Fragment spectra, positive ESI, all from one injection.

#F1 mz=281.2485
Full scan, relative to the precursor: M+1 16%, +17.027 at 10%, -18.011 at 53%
peak_list = [(81.071,35,"C6H9+"),(83.086,27,"C6H11+"),(95.086,32,"C7H11+"),(97.102,29,"C7H13+"),(107.086,33,"C8H11+"),(109.102,30,"C8H13+"),(111.118,15,"C8H15+"),(119.050,40),(119.086,16,"C9H11+"),(121.102,14,"C9H13+"),(123.118,16,"C9H15+"),(129.056,18),(135.081,100,"C9H11O+"),(144.048,45),(147.118,16,"C11H15+"),(161.133,14),(221.019,15),(222.022,23),(245.227,24),(263.201,18),(263.238,18),(281.248,14,"C18H33O2+ precursor")]
Call: Composition C18H33O2+; not identified further. Retention time: 75 s. Collision energy 25.

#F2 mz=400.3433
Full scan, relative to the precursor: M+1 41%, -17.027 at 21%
peak_list = [(85.029,100,"C4H5O2+"),(239.239,8,"C16H31O+"),(338.344,12,"C22H44NO+"),(341.270,17)]
Call: Composition C23H46NO4+; not identified further. Retention time: 122 s. Collision energy 25.

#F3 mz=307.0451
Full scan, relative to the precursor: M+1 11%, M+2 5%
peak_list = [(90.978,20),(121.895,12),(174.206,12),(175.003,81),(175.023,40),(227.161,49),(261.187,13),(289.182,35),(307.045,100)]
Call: Unassigned. Retention time: 115 s. Collision energy 25.

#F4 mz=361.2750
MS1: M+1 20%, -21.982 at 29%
peak_list = [(79.055,40,"C6H7+"),(81.071,51,"C6H9+"),(91.055,59,"C7H7+"),(93.071,51,"C7H9+"),(95.086,55,"C7H11+"),(105.071,43,"C8H9+"),(107.086,32,"C8H11+"),(109.102,24,"C8H13+"),(116.054,20),(117.071,22,"C9H9+"),(119.086,62,"C9H11+"),(121.102,34,"C9H13+"),(129.055,47,"C6H9O3+"),(131.086,23,"C10H11+"),(133.102,43,"C10H13+"),(145.102,17,"C11H13+"),(147.117,21,"C11H15+"),(157.102,16,"C12H13+"),(161.133,18,"C12H17+"),(171.118,17,"C13H15+"),(203.181,43,"C15H23+"),(361.276,100,"C23H37O3+ precursor")]
Call: Composition C23H37O3+; not identified further. Retention time: 99 s. Collision energy 25.

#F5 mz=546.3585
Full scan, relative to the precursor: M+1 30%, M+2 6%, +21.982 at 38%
peak_list = [(86.097,4,"C5H12N+"),(104.108,20,"C5H14NO+"),(184.074,100,"C5H15NO4P+"),(528.348,5,"C28H51NO6P+"),(546.356,13,"C28H53NO7P+ precursor")]
Call: Fragments are those of a lysophosphatidylcholine. Mass fits LPC 20:3, C28H52NO7P, as [M+H]+. Retention time: 118 s. Collision energy 25.

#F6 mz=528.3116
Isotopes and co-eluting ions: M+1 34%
peak_list = [(79.055,5,"C6H7+"),(81.071,5,"C6H9+"),(93.071,5,"C7H9+"),(133.102,4,"C10H13+"),(227.220,5),(387.290,100)]
Call: Fragments are those of a lysophosphatidylethanolamine. Mass fits LPE 22:5, C27H46NO7P, as [M+H]+. Retention time: 116 s. Collision energy 25.

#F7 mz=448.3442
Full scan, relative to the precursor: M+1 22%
peak_list = [(81.071,7,"C6H9+"),(85.029,30,"C4H5O2+"),(93.071,4,"C7H9+"),(94.858,1),(95.087,4,"C7H11+"),(107.087,3,"C8H11+"),(109.102,3,"C8H13+"),(121.102,3,"C9H13+"),(133.102,3,"C10H13+"),(135.118,2,"C10H15+"),(141.939,1),(144.102,3,"C7H14NO2+"),(147.118,2,"C11H15+"),(157.051,3,"C7H9O4+"),(163.149,2,"C12H19+"),(448.344,100,"C27H46NO4+ precursor")]
Call: Tentative: CAR 20:4 (C27H45NO4, [M+H]+). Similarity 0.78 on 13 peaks. Retention time: 100 s. Collision energy 25.

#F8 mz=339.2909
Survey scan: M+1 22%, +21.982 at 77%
peak_list = [(81.071,12,"C6H9+"),(83.086,9,"C6H11+"),(93.071,4,"C7H9+"),(95.086,13,"C7H11+"),(97.102,8,"C7H13+"),(107.086,5,"C8H11+"),(109.102,11,"C8H13+"),(111.081,3,"C7H11O+"),(111.118,6,"C8H15+"),(121.102,9,"C9H13+"),(123.117,4,"C9H15+"),(125.097,2,"C8H13O+"),(135.118,9,"C10H15+"),(139.112,3,"C9H15O+"),(149.133,4,"C11H17+"),(163.149,3,"C12H19+"),(229.862,3),(250.075,3),(265.255,4,"C18H33O+"),(279.233,8),(310.908,2),(339.292,100,"C21H39O3+ precursor")]
Call: Composition C21H39O3+; not identified further. Retention time: 106 s. Collision energy 25.

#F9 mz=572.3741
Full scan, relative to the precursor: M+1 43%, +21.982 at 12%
peak_list = [(86.097,4,"C5H12N+"),(104.108,9,"C5H14NO+"),(184.074,100,"C5H15NO4P+"),(572.369,5,"C30H55NO7P+ precursor")]
Call: lysophosphatidylcholine; LPC 22:4; C30H54NO7P; [M+H]+. Retention time: 120 s. Collision energy 25.

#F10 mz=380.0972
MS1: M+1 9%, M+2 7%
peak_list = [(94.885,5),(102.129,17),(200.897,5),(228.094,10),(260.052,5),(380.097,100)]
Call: Unassigned. Retention time: 90 s. Collision energy 25.

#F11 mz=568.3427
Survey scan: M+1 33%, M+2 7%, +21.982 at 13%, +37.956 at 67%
peak_list = [(184.074,100,"C5H15NO4P+")]
Call: lysophosphatidylcholine; LPC 22:6; C30H50NO7P; [M+H]+. Retention time: 91 s. Collision energy 25.

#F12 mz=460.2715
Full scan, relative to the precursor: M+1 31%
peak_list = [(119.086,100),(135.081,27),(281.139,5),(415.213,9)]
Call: No confident match or formula. Retention time: 81 s. Collision energy 25.

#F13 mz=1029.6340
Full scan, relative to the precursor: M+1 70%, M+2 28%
peak_list = [(86.097,8,"C5H12N+"),(104.108,100,"C5H14NO+"),(459.249,5),(475.225,48),(534.298,94)]
Call: Composition C48H100KN2O14P2+; not identified further. Another ion of the same compound would help confirm this. Retention time: 123 s. Collision energy 25.

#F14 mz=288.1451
peak_list = [(85.029,46,"C4H5O2+"),(88.076,4,"C4H10NO+"),(106.087,21,"C4H12NO2+"),(109.029,14,"C6H5O2+"),(127.040,29,"C6H7O3+"),(144.103,3,"C7H14NO2+"),(145.050,2,"C6H9O4+"),(203.932,2),(229.072,25,"C10H13O6+"),(288.145,100,"C13H22NO6+ precursor")]
Call: Composition C13H22NO6+; not identified further. Retention time: 74 s. Collision energy 25.

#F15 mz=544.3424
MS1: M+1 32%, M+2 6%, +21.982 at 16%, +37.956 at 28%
peak_list = [(184.074,100,"C5H15NO4P+"),(544.341,5,"C28H51NO7P+ precursor")]
Call: [M+H]+ of LPC 20:4, C28H50NO7P (rule-based lipid annotation). Double-bond position and branching are not determined. Retention time: 98 s. Collision energy 25.

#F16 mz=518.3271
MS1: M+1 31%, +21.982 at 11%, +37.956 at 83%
peak_list = [(104.108,13,"C5H14NO+"),(184.074,100,"C5H15NO4P+"),(518.326,10,"C26H49NO7P+ precursor")]
Call: lysophosphatidylcholine; LPC 18:3; C26H48NO7P; [M+H]+. Double-bond position and branching are not determined. Retention time: 88 s. Collision energy 25.

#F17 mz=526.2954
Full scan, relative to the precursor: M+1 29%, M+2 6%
peak_list = [(79.055,5,"C6H7+"),(81.071,5,"C6H9+"),(91.055,6,"C7H7+"),(93.071,6,"C7H9+"),(95.086,5,"C7H11+"),(119.086,5,"C9H11+"),(385.275,100)]
Call: lysophosphatidylethanolamine; LPE 22:6; C27H44NO7P; [M+H]+. Retention time: 95 s. Collision energy 25.

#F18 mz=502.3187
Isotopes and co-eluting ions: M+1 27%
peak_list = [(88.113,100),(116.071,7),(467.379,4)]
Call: The ion is best explained as C29H44NO6+. Retention time: 70 s. Collision energy 25.

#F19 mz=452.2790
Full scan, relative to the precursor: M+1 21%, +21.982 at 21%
peak_list = [(89.061,5,"C4H9O2+"),(133.086,5,"C6H13O3+"),(155.011,4,"C3H8O5P+"),(227.034,11,"C6H12O7P+"),(239.150,6),(280.264,4),(311.259,100),(433.988,4)]
Call: Level 3: LPE 16:1 | C21H42NO7P | [M+H]+. Double-bond position and branching are not determined. Retention time: 102 s. Collision energy 25.

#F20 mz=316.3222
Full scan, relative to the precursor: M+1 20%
peak_list = [(79.078,1),(88.076,1,"C4H10NO+"),(106.087,3,"C4H12NO2+"),(227.139,1),(298.311,1),(316.322,100,"C19H42NO2+ precursor")]
Call: Composition C19H42NO2+; not identified further. Retention time: 101 s. Collision energy 25.
Chance of each structure for C19H38O2 [M+NH4]+: FA 19:0, CCCCCCCCCCCCCCCCCCC(=O)O, p=30%; Methyl stearate, CCCCCCCCCCCCCCCCCC(=O)OC, p=9%; none of these, p=61%

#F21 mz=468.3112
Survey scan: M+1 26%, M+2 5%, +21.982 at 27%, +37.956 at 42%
peak_list = [(86.097,5,"C5H12N+"),(104.108,66,"C5H14NO+"),(184.074,100,"C5H15NO4P+"),(450.301,13,"C22H45NO6P+"),(468.311,37,"C22H47NO7P+ precursor")]
Call: Lipid: LPC 14:0 (C22H46NO7P, [M+H]+). The spectrum gives chain length, not branching or attachment site. Retention time: 93 s. Collision energy 25.

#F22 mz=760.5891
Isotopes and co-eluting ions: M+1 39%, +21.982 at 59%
peak_list = [(104.108,8,"C5H14NO+"),(184.074,100,"C5H15NO4P+"),(185.078,4),(227.087,5,"C18H11+"),(299.062,7),(301.060,5),(760.579,11)]
Call: [M+H]+ of PC 34:1, C42H82NO8P (rule-based lipid annotation). Sum composition; the individual chains are not resolved. Retention time: 97 s. Collision energy 25.

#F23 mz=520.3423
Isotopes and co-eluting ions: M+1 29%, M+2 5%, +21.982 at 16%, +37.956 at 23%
peak_list = [(104.108,5,"C5H14NO+"),(184.074,100,"C5H15NO4P+"),(520.342,5,"C26H51NO7P+ precursor")]
Call: Fragments are those of a lysophosphatidylcholine. Mass fits LPC 18:2, C26H50NO7P, as [M+H]+. Double-bond position and branching are not determined. Retention time: 100 s. Collision energy 25.

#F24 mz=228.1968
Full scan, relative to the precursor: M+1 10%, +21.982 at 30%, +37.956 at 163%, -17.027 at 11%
peak_list = [(81.071,34,"C6H9+"),(83.086,38,"C6H11+"),(93.071,11,"C7H9+"),(95.086,85,"C7H11+"),(97.066,10,"C6H9O+"),(97.102,31,"C7H13+"),(107.086,8,"C8H11+"),(109.102,67,"C8H13+"),(111.081,13,"C7H11O+"),(119.086,18,"C9H11+"),(123.118,8,"C9H15+"),(133.102,22,"C10H13+"),(135.117,8,"C10H15+"),(137.097,11),(147.118,17,"C11H15+"),(149.133,8,"C11H17+"),(151.149,19,"C11H19+"),(175.149,100,"C13H19+"),(193.160,49,"C13H21O+"),(210.187,8,"C13H24NO+"),(211.170,17),(228.197,19,"C13H26NO2+ precursor")]
Call: Composition C13H26NO2+; not identified further. Retention time: 67 s. Collision energy 25.

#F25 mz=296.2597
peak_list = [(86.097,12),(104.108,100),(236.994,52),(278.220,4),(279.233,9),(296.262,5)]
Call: Composition C18H34NO2+; not identified further. Retention time: 86 s. Collision energy 25.

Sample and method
Organism: Mus musculus
Instrument: Thermo Q Exactive Plus Orbitrap
Sample: genotype: wild type; time: 16 weeks; treatment: high-fat diet; material: liver; method: positive mode, reversed phase C18; chromatography: Reversed phase; ACQUITY UPLC CSH C18 (100 x 2.1mm,1.7um)
Project: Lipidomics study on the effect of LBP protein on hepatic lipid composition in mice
